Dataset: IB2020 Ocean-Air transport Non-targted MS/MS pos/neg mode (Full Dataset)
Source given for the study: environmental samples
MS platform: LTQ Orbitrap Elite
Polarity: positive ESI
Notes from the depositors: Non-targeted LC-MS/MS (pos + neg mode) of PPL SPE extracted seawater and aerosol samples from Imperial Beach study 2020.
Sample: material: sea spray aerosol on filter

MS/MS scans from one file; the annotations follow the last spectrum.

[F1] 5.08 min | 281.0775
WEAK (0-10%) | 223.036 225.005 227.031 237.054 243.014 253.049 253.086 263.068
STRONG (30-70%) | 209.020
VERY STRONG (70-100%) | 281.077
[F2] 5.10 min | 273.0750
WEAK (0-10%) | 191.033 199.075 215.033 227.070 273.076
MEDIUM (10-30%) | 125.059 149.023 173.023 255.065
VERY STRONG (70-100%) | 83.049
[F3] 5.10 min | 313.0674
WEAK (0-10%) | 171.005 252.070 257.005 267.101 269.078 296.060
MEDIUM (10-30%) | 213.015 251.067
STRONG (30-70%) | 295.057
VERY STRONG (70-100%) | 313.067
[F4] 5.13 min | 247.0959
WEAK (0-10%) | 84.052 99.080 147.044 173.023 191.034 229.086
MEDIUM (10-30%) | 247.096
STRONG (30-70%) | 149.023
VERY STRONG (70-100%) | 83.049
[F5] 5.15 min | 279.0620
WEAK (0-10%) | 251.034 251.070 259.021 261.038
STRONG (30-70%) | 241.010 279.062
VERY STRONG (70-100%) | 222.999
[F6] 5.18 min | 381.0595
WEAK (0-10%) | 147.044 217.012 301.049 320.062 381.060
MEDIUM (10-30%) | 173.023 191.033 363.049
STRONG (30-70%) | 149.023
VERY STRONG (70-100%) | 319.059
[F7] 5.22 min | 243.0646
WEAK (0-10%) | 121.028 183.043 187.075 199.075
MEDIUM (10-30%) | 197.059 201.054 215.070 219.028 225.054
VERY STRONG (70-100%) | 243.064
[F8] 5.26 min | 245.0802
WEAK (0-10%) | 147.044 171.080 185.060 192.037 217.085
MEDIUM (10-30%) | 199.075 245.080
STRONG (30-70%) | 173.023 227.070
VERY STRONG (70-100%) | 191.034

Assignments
F1 (281.0775): Ion C15H14NaO4+, likely [M+Na]+ of C15H14O4; structure open.
Assigned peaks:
  281.077: precursor
  227.031: C11H8NaO4+ (C4H6 lost)
  223.036: C12H8NaO3+ (C3H6O lost)
  209.020: C11H6NaO3+ (C4H8O lost)
F2 (273.0750): Ion formula C15H13O5+; adduct and structure open.
Assigned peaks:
  273.076: precursor
  255.065: C15H11O4+ (H2O lost)
  227.070: C14H11O3+ (CH2O2 lost)
  215.033: C12H7O4+ (C3H6O lost)
  199.075: C13H11O2+ (C2H2O3 lost)
  191.033: C10H7O4+ (C5H6O lost)
  149.023: C8H5O3+
  125.059: C7H9O2+
  83.049: C5H7O+
F3 (313.0674): Ion C15H14NaO6+, likely [M+Na]+ of C15H14O6; structure open.
Assigned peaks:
  313.067: precursor
  295.057: C15H12NaO5+ (H2O lost)
  269.078: C14H14NaO4+ (CO2 lost)
  257.005: C11H6NaO6+ (C4H8 lost)
  251.067: C14H12NaO3+ (CH2O3 lost)
  213.015: C10H6NaO4+
F4 (247.0959): Ion C14H15O4+, likely [M+H]+ of C14H14O4; structure open.
Assigned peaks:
  247.096: precursor
  149.023: C8H5O3+ (C6H10O lost)
  147.044: C9H7O2+
  83.049: C5H7O+
F5 (279.0620): Ion formula C15H12NaO4+; adduct and structure open. This ion alone may not settle the call.
F6 (381.0595): Ion formula C20H13O8+; adduct and structure open.
Assigned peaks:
  381.060: precursor
  363.049: C20H11O7+ (H2O lost)
  319.059: C19H11O5+ (CH2O3 lost)
  191.033: C10H7O4+
  149.023: C8H5O3+
  147.044: C9H7O2+
F7 (243.0646): Ion formula C14H11O4+; adduct and structure open.
Assigned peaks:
  243.064: precursor
  225.054: C14H9O3+ (H2O lost)
  215.070: C13H11O3+ (CO lost)
  201.054: C12H9O3+ (C2H2O lost)
  199.075: C13H11O2+ (CO2 lost)
  197.059: C13H9O2+ (CH2O2 lost)
  187.075: C12H11O2+ (C2O2 lost)
  183.043: C12H7O2+ (C2H4O2 lost)
  121.028: C7H5O2+
F8 (245.0802): Ion formula C14H13O4+; adduct and structure open.
Assigned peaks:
  245.080: precursor
  227.070: C14H11O3+ (H2O lost)
  199.075: C13H11O2+ (CH2O2 lost)
  191.034: C10H7O4+ (C4H6 lost)
  147.044: C9H7O2+ (C5H6O2 lost)
